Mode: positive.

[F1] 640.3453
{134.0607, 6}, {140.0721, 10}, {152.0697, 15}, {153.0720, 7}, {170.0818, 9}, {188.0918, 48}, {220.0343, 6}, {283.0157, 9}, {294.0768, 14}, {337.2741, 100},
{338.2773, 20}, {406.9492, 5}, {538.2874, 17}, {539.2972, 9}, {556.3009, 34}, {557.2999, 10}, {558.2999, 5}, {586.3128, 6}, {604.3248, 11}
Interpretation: Likely formula C29H54NO12P ([M+H]+, ion C29H55NO12P+). Class: Glycerophospholipids. (p = 0.97). It comes off at 397 s.
Assigned peaks: m/z 134.0607 C8H8NO+ | m/z 152.0697 C8H10NO2+ | m/z 170.0818 C8H12NO3+ | m/z 188.0918 C8H14NO4+ | m/z 283.0157 C15H8O4P+ | m/z 294.0768 C17H12NO4+ | m/z 337.2741 C21H37O3+ | m/z 539.2972 C25H48O10P+ loss of C4H7NO2 | m/z 556.3009 C28H47NO8P+ loss of CH8O4 | m/z 586.3128 C29H49NO9P+ loss of 3 H2O | m/z 604.3248 C29H51NO10P+ loss of 2 H2O
Candidates for C29H54NO12P [M+H]+, with the chance of each: CCCCCC=CCC=CCCCCCCCC(=O)OCC(O)COP(=O)(O)OCCNCC1(O)OCC(O)C(O)C1O, p=0.44 | CCCCCC=CCC=CCCCCCCCC(=O)OC(CO)COP(=O)(O)OCCNCC1(O)OCC(O)C(O)C1O, p=0.27 | Hexosyl LPE 18:2, CCCCCC=CCC=CCCCCCCCC(=O)OC(CO)COP(=O)(O)OCCNC1OC(CO)C(O)C(O)C1O, p=0.06 | not listed, p=0.23

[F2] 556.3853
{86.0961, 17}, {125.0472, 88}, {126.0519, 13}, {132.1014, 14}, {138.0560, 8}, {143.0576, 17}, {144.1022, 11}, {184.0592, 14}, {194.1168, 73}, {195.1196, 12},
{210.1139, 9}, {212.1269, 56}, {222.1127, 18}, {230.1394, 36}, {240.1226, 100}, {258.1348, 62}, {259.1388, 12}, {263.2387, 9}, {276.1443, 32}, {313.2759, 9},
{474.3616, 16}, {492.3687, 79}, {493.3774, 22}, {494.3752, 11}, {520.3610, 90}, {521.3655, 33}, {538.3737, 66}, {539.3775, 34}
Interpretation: Likely formula C30H53NO8 ([M+H]+, ion C30H54NO8+). (p = 0.94). It comes off at 436 s.
Assigned peaks: m/z 86.0961 C5H12N+ | m/z 125.0472 C6H7NO2+• | m/z 132.1014 C6H14NO2+ | m/z 144.1022 C7H14NO2+ | m/z 194.1168 C11H16NO2+ | m/z 212.1269 C11H18NO3+ | m/z 222.1127 C12H16NO3+ | m/z 230.1394 C11H20NO4+ | m/z 240.1226 C12H18NO4+ | m/z 276.1443 C12H22NO6+ | m/z 492.3687 C29H50NO5+ loss of CH2O2 + H2O | m/z 493.3774 C29H51NO5+• | m/z 520.3610 C30H50NO6+ loss of 2 H2O | m/z 538.3737 C30H52NO7+ loss of H2O

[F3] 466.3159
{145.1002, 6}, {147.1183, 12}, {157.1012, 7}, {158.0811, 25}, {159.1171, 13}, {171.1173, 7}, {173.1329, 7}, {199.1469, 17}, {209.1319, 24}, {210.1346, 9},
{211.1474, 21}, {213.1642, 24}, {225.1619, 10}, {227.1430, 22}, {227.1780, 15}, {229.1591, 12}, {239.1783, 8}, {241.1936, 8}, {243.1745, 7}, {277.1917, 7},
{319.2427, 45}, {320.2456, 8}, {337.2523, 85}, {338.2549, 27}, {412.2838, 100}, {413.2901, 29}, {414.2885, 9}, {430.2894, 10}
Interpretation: Level 3: C26H43NO6 | [M+H]+ | glycocholic acid or isomer | C(=O)(O)CN=C(O)CCC(C)C1CCC2C3C(O)CC4CC(O)CCC4(C)C3CC(O)C12C. Belongs to Lipids and lipid-like molecules / Steroids and steroid derivatives. It comes off at 318 s.
Assigned peaks: m/z 145.1002 C11H13+ | m/z 157.1012 C12H13+ | m/z 158.0811 C7H12NO3+ | m/z 159.1171 C12H15+ | m/z 171.1173 C13H15+ | m/z 173.1329 C13H17+ | m/z 209.1319 C16H17+ | m/z 211.1474 C16H19+ | m/z 213.1642 C16H21+ | m/z 227.1430 C16H19O+ | m/z 229.1591 C16H21O+ | m/z 239.1783 C18H23+ | m/z 243.1745 C17H23O+ | m/z 319.2427 C24H31+ loss of C2H13NO6 | m/z 337.2523 C24H33O+ loss of C2H11NO5 | m/z 412.2838 C26H38NO3+ loss of 3 H2O

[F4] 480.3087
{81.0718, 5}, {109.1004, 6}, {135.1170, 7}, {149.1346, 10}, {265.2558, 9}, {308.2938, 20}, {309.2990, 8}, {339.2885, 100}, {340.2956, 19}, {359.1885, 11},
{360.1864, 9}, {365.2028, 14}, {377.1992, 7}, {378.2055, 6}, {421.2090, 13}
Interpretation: Lipid: LPE 18:1 (C23H46NO7P, [M+H]+). The chain is known only by its carbons and double bonds. It comes off at 428 s.
Assigned peaks: m/z 109.1004 C8H13+ | m/z 135.1170 C10H15+ | m/z 308.2938 C20H38NO+ loss of C3H9O6P | m/z 339.2885 C21H39O3+ loss of C2H8NO4P

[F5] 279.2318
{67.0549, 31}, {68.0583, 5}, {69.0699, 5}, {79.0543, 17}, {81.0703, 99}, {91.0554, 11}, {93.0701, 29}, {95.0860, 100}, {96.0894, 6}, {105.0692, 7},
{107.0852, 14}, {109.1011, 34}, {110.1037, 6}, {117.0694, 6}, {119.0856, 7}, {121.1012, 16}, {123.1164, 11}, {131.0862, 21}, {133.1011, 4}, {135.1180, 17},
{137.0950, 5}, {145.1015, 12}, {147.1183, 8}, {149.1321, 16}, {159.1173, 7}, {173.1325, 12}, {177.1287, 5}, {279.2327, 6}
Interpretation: The ion is C18H31O2+. Class: Fatty Acyls. (p = 1.00). It comes off at 423 s.
Assigned peaks: m/z 67.0549 C5H7+ | m/z 69.0699 C5H9+ | m/z 79.0543 C6H7+ | m/z 81.0703 C6H9+ loss of C12H22O2 | m/z 93.0701 C7H9+ loss of C11H22O2 | m/z 95.0860 C7H11+ loss of C11H20O2 | m/z 105.0692 C8H9+ loss of C10H22O2 | m/z 107.0852 C8H11+ loss of C10H20O2 | m/z 109.1011 C8H13+ loss of C10H18O2 | m/z 117.0694 C9H9+ loss of C9H22O2 | m/z 119.0856 C9H11+ loss of C9H20O2 | m/z 121.1012 C9H13+ loss of C9H18O2 | m/z 123.1164 C9H15+ loss of C9H16O2 | m/z 131.0862 C10H11+ loss of C8H20O2 | m/z 133.1011 C10H13+ loss of C8H18O2 | m/z 137.0950 C9H13O+ loss of C9H18O | m/z 145.1015 C11H13+ loss of C7H18O2 | m/z 149.1321 C11H17+ loss of C7H14O2 | m/z 279.2327 C18H31O2+ (precursor)

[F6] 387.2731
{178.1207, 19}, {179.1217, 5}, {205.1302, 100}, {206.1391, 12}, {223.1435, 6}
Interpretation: The ion is C20H36N4NaO2+. (p = 0.98). It comes off at 253 s.
Assigned peaks: m/z 178.1207 C9H17NNaO+ | m/z 205.1302 C10H18N2NaO+ loss of C10H18N2O | m/z 223.1435 C12H19N2O2+ loss of C8H17N2Na

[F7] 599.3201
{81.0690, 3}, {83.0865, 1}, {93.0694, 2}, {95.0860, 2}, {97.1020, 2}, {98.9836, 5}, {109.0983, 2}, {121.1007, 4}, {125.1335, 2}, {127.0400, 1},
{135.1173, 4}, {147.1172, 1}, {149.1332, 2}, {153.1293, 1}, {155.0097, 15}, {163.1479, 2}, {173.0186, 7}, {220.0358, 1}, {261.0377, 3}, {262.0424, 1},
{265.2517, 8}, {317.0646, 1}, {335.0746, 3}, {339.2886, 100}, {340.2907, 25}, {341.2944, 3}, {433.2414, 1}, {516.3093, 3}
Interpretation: Likely formula C27H51O12P ([M+H]+, ion C27H52O12P+). Class: Glycerophospholipids. (p = 0.98). It comes off at 421 s.
Assigned peaks: m/z 98.9836 H4O4P+ | m/z 155.0097 C3H8O5P+ | m/z 265.2517 C18H33O+ | m/z 339.2886 C21H39O3+

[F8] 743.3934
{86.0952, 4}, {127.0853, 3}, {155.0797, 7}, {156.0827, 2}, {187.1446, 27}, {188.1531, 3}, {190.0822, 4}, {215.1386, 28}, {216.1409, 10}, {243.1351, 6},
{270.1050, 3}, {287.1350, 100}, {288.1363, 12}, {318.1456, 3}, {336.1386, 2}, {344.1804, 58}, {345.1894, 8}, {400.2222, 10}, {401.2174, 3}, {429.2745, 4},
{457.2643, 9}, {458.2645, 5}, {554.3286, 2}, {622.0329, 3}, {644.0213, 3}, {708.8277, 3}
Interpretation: Likely formula C32H54N8O12 ([M+H]+, ion C32H55N8O12+). Class: Carboxylic acids and derivatives. (p = 0.93). It comes off at 221 s.
Assigned peaks: m/z 187.1446 C9H19N2O2+ | m/z 190.0822 C6H12N3O4+ | m/z 215.1386 C10H19N2O3+ | m/z 243.1351 C12H15N6+ | m/z 344.1804 C15H26N3O6+ | m/z 400.2222 C22H30N3O4+ | m/z 458.2645 C25H36N3O5+

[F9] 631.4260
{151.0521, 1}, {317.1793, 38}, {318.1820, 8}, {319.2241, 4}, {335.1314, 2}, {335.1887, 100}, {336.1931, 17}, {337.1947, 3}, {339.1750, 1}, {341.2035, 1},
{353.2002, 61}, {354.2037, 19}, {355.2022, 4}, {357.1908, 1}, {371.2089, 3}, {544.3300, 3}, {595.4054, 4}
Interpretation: Unassigned. It comes off at 424 s.

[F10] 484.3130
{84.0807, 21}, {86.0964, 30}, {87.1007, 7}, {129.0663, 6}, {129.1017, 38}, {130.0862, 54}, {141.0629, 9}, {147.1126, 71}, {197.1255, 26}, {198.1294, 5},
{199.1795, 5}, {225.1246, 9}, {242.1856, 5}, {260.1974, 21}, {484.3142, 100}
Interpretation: The ion is C23H42N5O6+. Class: Polypeptides. (p = 0.98). It comes off at 215 s.
Assigned peaks: m/z 84.0807 C5H10N+ | m/z 86.0964 C5H12N+ | m/z 129.0663 C5H9N2O2+ | m/z 129.1017 C6H13N2O+ | m/z 130.0862 C6H12NO2+ | m/z 147.1126 C6H15N2O2+ | m/z 199.1795 C11H23N2O+ | m/z 242.1856 C12H24N3O2+ | m/z 260.1974 C12H26N3O3+ | m/z 484.3142 C23H42N5O6+ (precursor)

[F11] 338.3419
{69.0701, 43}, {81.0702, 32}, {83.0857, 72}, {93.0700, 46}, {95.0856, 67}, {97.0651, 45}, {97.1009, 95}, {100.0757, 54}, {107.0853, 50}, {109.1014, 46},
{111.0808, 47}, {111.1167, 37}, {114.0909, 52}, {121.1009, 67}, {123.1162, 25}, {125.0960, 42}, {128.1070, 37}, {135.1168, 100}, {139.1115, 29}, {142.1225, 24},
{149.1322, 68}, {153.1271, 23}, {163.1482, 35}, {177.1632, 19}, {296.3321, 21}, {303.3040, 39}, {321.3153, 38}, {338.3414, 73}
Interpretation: The ion is C22H44NO+. Class: Fatty Acyls. (p = 1.00). It comes off at 581 s.
Assigned peaks: m/z 69.0701 C5H9+ | m/z 81.0702 C6H9+ | m/z 83.0857 C6H11+ | m/z 93.0700 C7H9+ | m/z 95.0856 C7H11+ | m/z 97.0651 C6H9O+ | m/z 97.1009 C7H13+ | m/z 100.0757 C5H10NO+ | m/z 107.0853 C8H11+ | m/z 109.1014 C8H13+ | m/z 111.0808 C7H11O+ | m/z 111.1167 C8H15+ | m/z 114.0909 C6H12NO+ | m/z 121.1009 C9H13+ | m/z 123.1162 C9H15+ | m/z 125.0960 C8H13O+ | m/z 128.1070 C7H14NO+ | m/z 135.1168 C10H15+ | m/z 139.1115 C9H15O+ loss of C13H29N | m/z 142.1225 C8H16NO+ loss of C14H28 | m/z 149.1322 C11H17+ loss of C11H27NO | m/z 153.1271 C10H17O+ loss of C12H27N | m/z 163.1482 C12H19+ loss of C10H25NO | m/z 177.1632 C13H21+ loss of C9H23NO | m/z 296.3321 C20H42N+ loss of C2H2O | m/z 303.3040 C22H39+ loss of H2O + NH3 | m/z 321.3153 C22H41O+ loss of NH3 | m/z 338.3414 C22H44NO+ (precursor)

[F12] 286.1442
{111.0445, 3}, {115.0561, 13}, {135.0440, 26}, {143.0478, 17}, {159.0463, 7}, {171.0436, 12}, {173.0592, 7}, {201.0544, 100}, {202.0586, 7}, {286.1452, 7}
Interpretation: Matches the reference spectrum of Piperine. Formula C17H19NO3, ion [M+H]+, structure O=C(C=CC=Cc1ccc2c(c1)OCO2)N1CCCCC1. Belongs to Alkaloids and derivatives. It comes off at 364 s.
Assigned peaks: m/z 135.0440 C8H7O2+ loss of C9H13NO | m/z 171.0436 C11H7O2+ loss of C6H13NO | m/z 173.0592 C11H9O2+ from *C=CC=Cc1ccc2c(c1)OCO2 | m/z 201.0544 C12H9O3+ from *C(=O)C=CC=Cc1ccc2c(c1)OCO2 | m/z 286.1452 C17H20NO3+ (precursor)

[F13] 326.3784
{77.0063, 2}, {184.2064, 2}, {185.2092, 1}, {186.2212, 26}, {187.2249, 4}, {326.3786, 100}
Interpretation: Didecyl-dimethylammonium, CCCCCCCCCC[N+](C)(C)CCCCCCCCCC or a close isomer (C22H48N, [M]+). Class: Organonitrogen compounds. (p = 0.96). It comes off at 469 s.
Assigned peaks: m/z 184.2064 C12H26N+ loss of C10H22 | m/z 186.2212 C12H28N+ loss of C10H20 | m/z 326.3786 C22H48N+ (precursor)
Candidates for C22H48N [M]+, with the chance of each: Didecyl-dimethylammonium, CCCCCCCCCC[N+](C)(C)CCCCCCCCCC, p=0.96 | not listed, p=0.04

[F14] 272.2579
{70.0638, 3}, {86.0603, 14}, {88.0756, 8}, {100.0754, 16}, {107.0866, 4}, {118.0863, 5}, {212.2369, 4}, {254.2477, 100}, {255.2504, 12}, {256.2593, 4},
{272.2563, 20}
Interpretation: Likely formula C16H33NO2 ([M+H]+, ion C16H34NO2+). (p = 0.80). It comes off at 352 s.
Assigned peaks: m/z 86.0603 C4H8NO+ loss of C12H26O | m/z 88.0756 C4H10NO+ loss of C12H24O | m/z 100.0754 C5H10NO+ loss of C11H24O | m/z 118.0863 C5H12NO2+ loss of C11H22 | m/z 212.2369 C14H30N+ loss of C2H4O2 | m/z 254.2477 C16H32NO+ loss of H2O | m/z 272.2563 C16H34NO2+ (precursor)
Candidates for C16H33NO2 [M+H]+, with the chance of each: CCCCCCCCCCCCN1CCOC(O)C1 (in silico), p=0.11 | not listed, p=0.89

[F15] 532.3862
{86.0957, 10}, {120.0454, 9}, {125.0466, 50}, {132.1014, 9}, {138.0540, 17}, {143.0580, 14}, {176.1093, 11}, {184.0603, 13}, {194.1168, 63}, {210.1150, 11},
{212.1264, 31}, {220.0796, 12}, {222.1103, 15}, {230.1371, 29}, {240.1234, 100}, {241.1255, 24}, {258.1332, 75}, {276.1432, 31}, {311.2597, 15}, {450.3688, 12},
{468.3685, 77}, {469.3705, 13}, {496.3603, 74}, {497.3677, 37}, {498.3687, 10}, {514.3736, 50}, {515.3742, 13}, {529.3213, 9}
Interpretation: Likely formula C28H53NO8 ([M+H]+, ion C28H54NO8+). (p = 0.97). It comes off at 448 s.
Assigned peaks: m/z 86.0957 C5H12N+ | m/z 125.0466 C6H7NO2+• | m/z 132.1014 C6H14NO2+ | m/z 138.0540 C7H8NO2+ | m/z 184.0603 C8H10NO4+ | m/z 194.1168 C11H16NO2+ | m/z 240.1234 C12H18NO4+ | m/z 258.1332 C12H20NO5+ | m/z 276.1432 C12H22NO6+ | m/z 468.3685 C27H50NO5+ loss of CH2O2 + H2O | m/z 514.3736 C28H52NO7+ loss of H2O

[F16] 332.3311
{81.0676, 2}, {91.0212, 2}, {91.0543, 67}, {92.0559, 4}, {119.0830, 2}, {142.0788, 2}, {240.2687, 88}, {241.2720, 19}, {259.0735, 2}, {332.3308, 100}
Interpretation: Benzyl-dimethyl-tetradecylammonium, CCCCCCCCCCCCCC[N+](C)(C)Cc1ccccc1 or a close isomer (C23H42N, [M]+). Class: Benzene and substituted derivatives. (p = 0.97). It comes off at 449 s.
Assigned peaks: m/z 91.0543 C7H7+ | m/z 240.2687 C16H34N+ loss of C7H8 | m/z 332.3308 C23H42N+ (precursor)
Candidates for C23H42N [M]+, with the chance of each: Benzyl-dimethyl-tetradecylammonium, CCCCCCCCCCCCCC[N+](C)(C)Cc1ccccc1, p=0.97 | not listed, p=0.03

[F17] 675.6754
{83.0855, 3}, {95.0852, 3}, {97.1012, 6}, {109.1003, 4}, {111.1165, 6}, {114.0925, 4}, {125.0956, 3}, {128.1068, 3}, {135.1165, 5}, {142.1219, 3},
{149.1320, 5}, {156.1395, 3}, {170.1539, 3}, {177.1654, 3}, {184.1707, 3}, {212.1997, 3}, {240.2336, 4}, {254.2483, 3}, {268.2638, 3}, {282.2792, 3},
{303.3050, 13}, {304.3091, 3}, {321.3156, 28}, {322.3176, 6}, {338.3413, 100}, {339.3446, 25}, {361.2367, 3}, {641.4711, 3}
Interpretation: The ion is C44H87N2O2+. Class: Fatty Acyls. (p = 0.99). It comes off at 582 s.
Assigned peaks: m/z 97.1012 C7H13+ | m/z 111.1165 C8H15+ | m/z 135.1165 C10H15+ | m/z 149.1320 C11H17+ | m/z 303.3050 C22H39+ | m/z 321.3156 C22H41O+ | m/z 338.3413 C22H44NO+

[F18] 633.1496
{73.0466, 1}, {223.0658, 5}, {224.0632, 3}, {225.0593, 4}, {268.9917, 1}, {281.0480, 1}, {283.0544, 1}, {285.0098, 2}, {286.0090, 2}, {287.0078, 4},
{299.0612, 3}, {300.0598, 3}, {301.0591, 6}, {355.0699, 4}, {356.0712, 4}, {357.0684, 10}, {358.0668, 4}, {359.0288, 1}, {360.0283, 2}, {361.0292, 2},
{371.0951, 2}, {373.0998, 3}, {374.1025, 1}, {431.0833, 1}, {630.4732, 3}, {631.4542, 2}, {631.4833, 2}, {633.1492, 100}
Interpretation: Unknown. It comes off at 569 s.

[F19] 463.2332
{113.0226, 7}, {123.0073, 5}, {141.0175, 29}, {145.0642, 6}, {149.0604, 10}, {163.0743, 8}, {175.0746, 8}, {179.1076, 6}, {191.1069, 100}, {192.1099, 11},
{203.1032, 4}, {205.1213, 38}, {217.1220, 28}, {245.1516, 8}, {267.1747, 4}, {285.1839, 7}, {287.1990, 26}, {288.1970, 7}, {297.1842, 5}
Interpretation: The ion is C25H35O8+. (p = 0.98). It comes off at 359 s.
Assigned peaks: m/z 113.0226 C5H5O3+ | m/z 141.0175 C6H5O4+ | m/z 145.0642 C10H9O+ | m/z 149.0604 C9H9O2+ | m/z 163.0743 C10H11O2+ | m/z 175.0746 C11H11O2+ | m/z 191.1069 C12H15O2+ | m/z 205.1213 C13H17O2+ | m/z 217.1220 C14H17O2+ | m/z 267.1747 C19H23O+ loss of C6H12O7 | m/z 285.1839 C19H25O2+ loss of C6H10O6 | m/z 297.1842 C20H25O2+ loss of C5H10O6

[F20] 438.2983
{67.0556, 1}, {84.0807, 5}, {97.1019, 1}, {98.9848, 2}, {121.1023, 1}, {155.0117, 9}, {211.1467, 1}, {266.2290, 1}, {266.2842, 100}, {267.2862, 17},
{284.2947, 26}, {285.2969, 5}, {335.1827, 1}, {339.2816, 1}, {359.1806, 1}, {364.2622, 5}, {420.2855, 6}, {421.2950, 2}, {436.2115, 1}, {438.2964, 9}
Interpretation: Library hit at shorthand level: LPE O-16:1 | C21H44NO6P | [M+H]+. Compound class: ether lysophosphatidylethanolamine. It comes off at 428 s.
Assigned peaks: m/z 84.0807 C5H10N+ | m/z 97.1019 C7H13+ | m/z 98.9848 H4O4P+ | m/z 266.2842 C18H36N+ loss of C3H9O6P | m/z 284.2947 C18H38NO+ loss of C3H7O5P | m/z 364.2622 C18H39NO4P+ loss of C3H6O2 | m/z 420.2855 C21H43NO5P+ loss of H2O | m/z 438.2964 C21H45NO6P+ (precursor)

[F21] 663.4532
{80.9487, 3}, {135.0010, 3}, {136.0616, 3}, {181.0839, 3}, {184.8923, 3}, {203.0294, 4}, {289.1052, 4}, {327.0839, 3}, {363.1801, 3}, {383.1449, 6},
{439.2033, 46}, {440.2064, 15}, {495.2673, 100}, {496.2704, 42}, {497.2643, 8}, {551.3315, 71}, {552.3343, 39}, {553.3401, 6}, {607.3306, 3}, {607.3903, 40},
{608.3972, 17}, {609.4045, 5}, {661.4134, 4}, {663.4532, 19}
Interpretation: Neutral formula C42H63O4P ([M+H]+); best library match Tris(2,4-di-tert-butylphenyl)phosphate, SMILES CC(C)(C)c1ccc(OP(=O)(Oc2ccc(C(C)(C)C)cc2C(C)(C)C)Oc2ccc(C(C)(C)C)cc2C(C)(C)C)c(C(C)(C)C)c1. Class: Organic acids and derivatives / Organic phosphoric acids and derivatives. It comes off at 701 s.
Assigned peaks: m/z 439.2033 C26H32O4P+ | m/z 495.2673 C30H40O4P+ loss of C12H24 | m/z 552.3343 C34H49O4P+• | m/z 607.3903 C38H56O4P+ loss of C4H8 | m/z 608.3972 C38H57O4P+• | m/z 663.4532 C42H64O4P+ (precursor)

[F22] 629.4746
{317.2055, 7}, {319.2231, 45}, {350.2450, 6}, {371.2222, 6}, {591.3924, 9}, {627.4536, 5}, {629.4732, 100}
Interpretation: Not annotated. It comes off at 558 s.

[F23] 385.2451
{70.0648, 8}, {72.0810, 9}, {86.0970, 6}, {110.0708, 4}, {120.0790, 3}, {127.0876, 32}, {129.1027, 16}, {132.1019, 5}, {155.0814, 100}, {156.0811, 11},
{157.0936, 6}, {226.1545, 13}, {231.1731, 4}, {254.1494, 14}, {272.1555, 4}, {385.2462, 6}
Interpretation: Likely formula C18H32N4O5 ([M+H]+, ion C18H33N4O5+). Class: Polypeptides. (p = 1.00). It comes off at 204 s.
Assigned peaks: m/z 70.0648 C4H8N+ | m/z 72.0810 C4H10N+ | m/z 86.0970 C5H12N+ | m/z 129.1027 C6H13N2O+ | m/z 132.1019 C6H14NO2+ | m/z 155.0814 C7H11N2O2+ | m/z 156.0811 C11H10N+ | m/z 226.1545 C11H20N3O2+ loss of C7H13NO3 | m/z 254.1494 C12H20N3O3+ loss of C6H13NO2 | m/z 385.2462 C18H33N4O5+ (precursor)
Candidates for C18H32N4O5 [M+H]+, with the chance of each: CC(C)CC(NC(=O)C(NC(=O)CNC(=O)C1CCCN1)C(C)C)C(=O)O (in silico), p=0.10 | CCC(C)C(NC(=O)C(NC(=O)CNC(=O)C1CCCN1)C(C)C)C(=O)O (in silico), p=0.07 | not listed, p=0.83

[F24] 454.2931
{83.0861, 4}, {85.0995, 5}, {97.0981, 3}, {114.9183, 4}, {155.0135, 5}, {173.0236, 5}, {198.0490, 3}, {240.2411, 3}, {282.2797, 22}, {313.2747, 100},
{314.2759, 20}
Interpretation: Lipid: LPE 16:0 (C21H44NO7P, [M+H]+). It comes off at 416 s.
Assigned peaks: m/z 282.2797 C18H36NO+ loss of C3H9O6P | m/z 313.2747 C19H37O3+ loss of C2H8NO4P

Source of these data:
Organism: Homo sapiens
Acquired on: maXis
Study design: Human plasma from a cohort with HIV, AIDS and depression, plus healthy participants, was profiled to test a low-biomass untargeted metabolomics protocol. Groups are defined by health status, and extraction blanks are included.
Material: blood plasma
Extract: ethanol-water (9:1)
Clinical group: depression
Method: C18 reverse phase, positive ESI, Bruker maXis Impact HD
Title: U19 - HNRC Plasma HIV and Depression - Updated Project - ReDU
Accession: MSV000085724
